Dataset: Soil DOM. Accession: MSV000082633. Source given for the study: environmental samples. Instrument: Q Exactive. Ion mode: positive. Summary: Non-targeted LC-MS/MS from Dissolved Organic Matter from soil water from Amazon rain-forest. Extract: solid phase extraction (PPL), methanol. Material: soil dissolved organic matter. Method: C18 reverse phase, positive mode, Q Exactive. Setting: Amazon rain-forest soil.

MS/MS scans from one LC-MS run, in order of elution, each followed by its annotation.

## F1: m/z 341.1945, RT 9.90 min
85.0281:5.18 <C4H5O2+>
113.0228:9.10 <C5H5O3+>
127.0747:3.42
145.0488:5.70 <C6H9O4+>
179.1057:3.40
197.1526:14.69 <C12H21O2+>
207.1006:100.00 <C12H15O3+>
235.0954:40.48
253.1053:6.49 <C13H17O5+>
267.1212:28.64 <C14H19O5+>
-> Likely formula C18H28O6 ([M+H]+, ion C18H29O6+).

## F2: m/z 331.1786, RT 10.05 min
91.0538:100.00 <C7H7+>
106.0647:6.90 <C7H8N+>
120.0803:5.31 <C8H10N+>
181.1003:10.03 <C14H13+>
198.1267:19.30 <C14H16N+>
215.0692:5.18
243.0641:3.62
331.1795:29.61 <precursor>
-> Likely formula C22H22N2O ([M+H]+, ion C22H23N2O+).

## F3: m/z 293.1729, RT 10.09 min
111.0437:6.78 <C6H7O2+>
153.0539:11.96 <C8H9O3+>
163.1110:5.18 <C11H15O+>
181.0488:31.69 <C9H9O4+>
191.1058:17.38 <C12H15O2+>
195.1008:6.75 <C11H15O3+>
209.1163:63.13 <C12H17O3+>
219.1007:11.08 <C13H15O3+>
237.1111:100.00 <C13H17O4+>
265.1784:5.38 <C16H25O3+>
-> Composition C17H25O4+; not identified further.

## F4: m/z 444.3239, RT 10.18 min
91.0538:6.60 <C7H7+>
94.0738:7.01
105.0694:8.38 <C8H9+>
130.1583:49.27 <C8H20N+>
237.1261:100.00 <C17H17O+>
266.0487:6.46
315.1721:96.24 <C23H23O+>
374.7647:6.63
408.3074:35.60
444.3230:14.55 <precursor>
-> C31H42NO+ fits the precursor and fragments; [M+H]+ of C31H41NO. Structure not assigned.

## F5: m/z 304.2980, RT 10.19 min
80.0492:1.01
91.0538:46.88 <C7H7+>
156.1378:0.98
212.2364:23.34 <C14H30N+>
304.2981:100.00 <precursor>
-> Composition C21H38N+; not identified further. Likely class: Benzene and substituted derivatives.

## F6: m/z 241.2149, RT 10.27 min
81.0696:27.27 <C6H9+>
83.0853:13.31 <C6H11+>
95.0851:26.12 <C7H11+>
107.0850:9.51 <C8H11+>
109.1007:28.98 <C8H13+>
121.1006:9.11 <C9H13+>
123.1162:18.04 <C9H15+>
135.1161:13.51
149.1319:10.92
241.2151:100.00 <precursor>
-> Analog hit: FA 20:2 | [M+H]+ | delta -68.0626 | -C5H8. That gives C15H28O2 ([M+H]+). Treat the relationship as a lead only.

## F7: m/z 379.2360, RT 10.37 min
132.0804:5.62 <C9H10N+>
133.0833:3.46
174.1270:100.00 <C12H16N+>
175.1305:58.45
176.1341:23.96
-> Likely formula C24H30N2O2 ([M+H]+, ion C24H31N2O2+). Likely class: Piperidines.

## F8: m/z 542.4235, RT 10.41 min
85.1008:33.67 <C6H13+>
89.0594:100.00 <C4H9O2+>
99.1167:4.15 <C7H15+>
117.0906:7.77 <C6H13O2+>
133.0852:69.09 <C6H13O3+>
177.1115:26.88 <C8H17O4+>
314.2751:13.59
315.2796:14.22
525.3963:15.97 <C27H57O9+>
542.4231:10.96 <precursor>
-> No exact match. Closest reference: Polidocanol, CCCCCCCCCCCCOCCOCCOCCOCCOCCOCCOCCOCCOCCO ([M+NH4]+ 600.4681), shifted by -58.0419 (-C3H6O). Likely C27H56O9, observed as [M+NH4]+. Treat the relationship as a lead only.

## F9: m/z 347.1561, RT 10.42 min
91.0539:100.00 <C7H7+>
106.0647:3.58
181.1005:8.50 <C14H13+>
198.1268:30.10 <C14H16N+>
347.1562:15.52 <precursor>
-> Likely formula C22H22N2S ([M+H]+, ion C22H23N2S+). Likely class: Benzene and substituted derivatives.
Possible structures for C22H22N2S [M+H]+ (probability): 1,1,3-tribenzylthiourea, S=C(NCc1ccccc1)N(Cc1ccccc1)Cc1ccccc1 0.26; none of these 0.74

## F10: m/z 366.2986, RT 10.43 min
85.1009:53.05 <C6H13+>
89.0594:100.00
95.0489:25.83 <C6H7O+>
133.0858:39.49
195.1221:74.44
199.1798:54.07
237.1479:20.59 <C14H21O3+>
331.2615:64.54 <C22H35O2+>
348.2889:27.32 <C22H38NO2+>
349.2934:52.07
-> Composition C22H40NO3+; not identified further.

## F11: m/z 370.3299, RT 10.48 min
81.0696:80.91 <C6H9+>
83.0852:37.30 <C6H11+>
93.0695:23.36 <C7H9+>
95.0850:100.00 <C7H11+>
109.1007:69.29 <C8H13+>
123.1160:43.30 <C9H15+>
214.1787:71.50 <C12H24NO2+>
229.1786:50.05 <C13H25O3+>
335.2909:100.00
352.3195:61.19 <C22H42NO2+>
-> Composition C22H44NO3+; not identified further.

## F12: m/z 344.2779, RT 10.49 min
91.0537:42.99 <C7H7+>
95.0850:33.52 <C7H11+>
105.0328:21.61 <C7H5O+>
106.0496:25.54
109.1005:20.28 <C8H13+>
149.0226:20.37
163.0746:22.36 <C10H11O2+>
277.2148:25.85 <C18H29O2+>
294.2490:37.87
295.2249:100.00 <C18H31O3+>
-> Composition C19H38NO4+; not identified further.

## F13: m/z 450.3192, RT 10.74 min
89.0592:8.98
95.0852:11.02 <C7H11+>
109.1007:4.32 <C8H13+>
133.0646:4.19 <C9H9O+>
133.0853:12.71
173.1317:100.00 <C13H17+>
174.1273:21.29 <C12H16N+>
255.2099:30.88 <C19H27+>
327.2309:23.79
450.3150:4.28 <precursor>
-> Composition C26H44NO5+; not identified further. Likely class: Prenol lipids.

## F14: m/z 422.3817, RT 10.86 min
85.1009:30.88 <C6H13+>
89.0594:100.00
90.0627:11.32
133.0853:55.86
134.0883:11.31
151.0960:7.36 <C6H15O4+>
177.1115:12.67
195.1218:46.04 <C8H19O5+>
377.3247:61.91 <C21H45O5+>
422.3823:20.59 <precursor>
-> Likely formula C23H48O5 ([M+NH4]+, ion C23H52NO5+). Likely class: Organooxygen compounds.
Possible structures for C23H48O5 [M+NH4]+ (probability): 2-[2-[2-(2-pentadecoxyethoxy)ethoxy]ethoxy]ethanol, CCCCCCCCCCCCCCCOCCOCCOCCOCCO 0.45; CCCCCCCCCCCC(C)CCOCCOCCOCCOCCO (in silico) 0.03; none of these 0.52

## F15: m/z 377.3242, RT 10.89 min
85.1009:33.59 <C6H13+>
89.0594:100.00
99.1165:2.20
107.0698:6.47 <C4H11O3+>
111.1163:2.94
133.0853:48.17
151.0959:7.42 <C6H15O4+>
177.1114:9.65
195.1218:43.19 <C8H19O5+>
377.3238:11.37 <precursor>
-> Composition C21H45O5+; not identified further. Likely class: Organooxygen compounds.

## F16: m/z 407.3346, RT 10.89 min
85.1009:18.29 <C6H13+>
89.0594:100.00
97.1009:4.01 <C7H13+>
111.1162:2.62 <C8H15+>
133.0853:44.85
151.0954:3.35 <C6H15O4+>
177.1114:7.06
195.1215:3.10 <C8H19O5+>
239.1479:8.50 <C10H23O6+>
407.3320:18.71 <precursor>
-> Formula C22H46O6, ion [M+H]+. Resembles Laureth-5 (CCCCCCCCCCCCOCCOCCOCCOCCOCCO) but not peak for peak; possibly an isomer. Chain isomers are possible. Class: Organooxygen compounds.

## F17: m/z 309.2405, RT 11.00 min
81.0697:84.62 <C6H9+>
83.0852:35.42 <C6H11+>
93.0695:62.11 <C7H9+>
95.0852:81.88 <C7H11+>
107.0852:42.07 <C8H11+>
109.1008:46.58 <C8H13+>
121.1008:46.09 <C9H13+>
133.1005:41.50 <C10H13+>
135.1163:39.62 <C10H15+>
277.2150:100.00 <C18H29O2+>
-> Composition C19H33O3+; not identified further. Likely class: Fatty Acyls.

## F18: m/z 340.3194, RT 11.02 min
81.0697:62.84 <C6H9+>
83.0853:77.34 <C6H11+>
95.0852:53.12 <C7H11+>
97.1008:100.00 <C7H13+>
109.1008:34.40 <C8H13+>
111.1163:62.74 <C8H15+>
123.1163:30.00 <C9H15+>
141.1268:29.69 <C9H17O+>
305.2821:48.07 <C21H37O+>
340.3214:60.60 <precursor>
-> Composition C21H42NO2+; not identified further.

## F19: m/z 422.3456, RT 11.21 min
85.1010:34.20 <C6H13+>
87.0437:100.00 <C4H7O2+>
89.0595:94.14
117.0536:5.35 <C5H9O3+>
133.0856:35.74
151.0957:5.97 <C6H15O4+>
156.1380:28.15 <C9H18NO+>
177.1107:8.69
195.1220:84.96 <C8H19O5+>
405.3545:34.20
-> Composition C22H48NO6+; not identified further.

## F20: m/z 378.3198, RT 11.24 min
85.1009:5.80 <C6H13+>
87.0438:100.00 <C4H7O2+>
89.0593:10.36
107.0699:2.22
151.0958:13.00 <C6H15O4+>
378.3155:6.16 <precursor>
-> Likely formula C20H40O5 ([M+NH4]+, ion C20H44NO5+).
Possible structures for C20H40O5 [M+NH4]+ (probability): 2-[2-(2-dodecoxyethoxy)ethoxy]ethyl acetate, CCCCCCCCCCCCOCCOCCOCCOC(C)=O 0.07; methyl 3-[2-(2-dodecoxyethoxy)ethoxy]propanoate, CCCCCCCCCCCCOCCOCCOCCC(=O)OC 0.04; none of these 0.89

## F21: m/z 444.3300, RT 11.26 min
81.0697:57.23 <C6H9+>
83.0853:34.08 <C6H11+>
95.0851:68.16 <C7H11+>
109.1005:47.05 <C8H13+>
121.1008:27.17 <C9H13+>
123.1164:36.50 <C9H15+>
245.2256:43.07
263.2357:100.00 <C18H31O+>
281.2459:31.96 <C18H33O2+>
307.2612:42.26 <C20H35O2+>
-> Likely formula C24H42O6 ([M+NH4]+, ion C24H46NO6+). Likely class: Fatty Acyls.

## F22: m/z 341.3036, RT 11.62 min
81.0697:18.87 <C6H9+>
83.0852:3.33 <C6H11+>
85.1008:23.96 <C6H13+>
95.0851:22.90 <C7H11+>
97.1008:16.13 <C7H13+>
109.1006:15.10 <C8H13+>
111.1162:4.15 <C8H15+>
123.1160:9.74 <C9H15+>
285.2765:3.38
341.3052:100.00 <precursor>
-> Composition C21H41O3+; not identified further. Likely class: Glycerolipids.

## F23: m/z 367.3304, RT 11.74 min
81.0697:35.11 <C6H9+>
95.0851:38.94 <C7H11+>
109.1009:36.65 <C8H13+>
123.1163:19.86 <C9H15+>
208.1696:16.54 <C13H22NO+>
332.2924:19.73
333.2779:20.12
335.2933:18.35
349.3199:62.65 <C22H41N2O+>
367.3325:100.00 <precursor>
-> Composition C22H43N2O2+; not identified further.

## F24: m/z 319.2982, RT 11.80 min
81.0697:69.87 <C6H9+>
83.0852:6.18 <C6H11+>
95.0852:59.91 <C7H11+>
109.1009:41.41 <C8H13+>
121.1009:14.06 <C9H13+>
123.1163:20.29 <C9H15+>
135.1165:7.32 <C10H15+>
137.1323:14.98 <C10H17+>
301.2881:16.22 <C22H37+>
319.2982:100.00 <precursor>
-> Composition C22H39O+; not identified further.

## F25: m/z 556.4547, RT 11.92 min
81.0698:8.69 <C6H9+>
95.0851:12.13 <C7H11+>
109.1011:3.66
121.1008:4.00 <C9H13+>
163.1474:13.73 <C12H19+>
180.1739:24.95 <C12H22N+>
208.1685:3.77
226.1795:100.00 <C13H24NO2+>
313.2726:22.01 <C19H37O3+>
538.4456:18.05 <C32H60NO5+>
-> Likely formula C32H61NO6 ([M+H]+, ion C32H62NO6+). Likely class: Glycerolipids.
Possible structures for C32H61NO6 [M+H]+ (probability): CCCCCCCCCCCCCCCC(=O)OC(CO)COC(=O)CCCCCCCCCCCC(N)=O (in silico) 0.10; none of these 0.90

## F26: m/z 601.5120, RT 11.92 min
81.0697:4.15 <C6H9+>
95.0851:3.67
163.1472:5.32 <C12H19+>
180.1742:19.65 <C12H22N+>
208.1691:3.76
226.1796:100.00 <C13H24NO2+>
258.2715:3.54
300.2162:11.03 <C16H30NO4+>
313.2721:26.46 <C19H37O3+>
538.4431:50.88 <C32H60NO5+>
-> Composition C34H69N2O6+; not identified further. Likely class: Glycerolipids.

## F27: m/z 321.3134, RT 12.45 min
81.0697:30.30 <C6H9+>
83.0853:37.72 <C6H11+>
95.0852:41.99 <C7H11+>
97.1008:40.58 <C7H13+>
109.1007:31.32 <C8H13+>
111.1164:17.65 <C8H15+>
121.1008:13.55 <C9H13+>
135.1162:15.23 <C10H15+>
303.3030:26.71 <C22H39+>
321.3139:100.00 <precursor>
-> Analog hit: FA 18:1 | [M+H-H2O]+ | delta +56.0626 | +C4H8. That gives C22H41O+. Probably C4H8 more (longer chain); the site is not known. The formula is firmer than the structure.
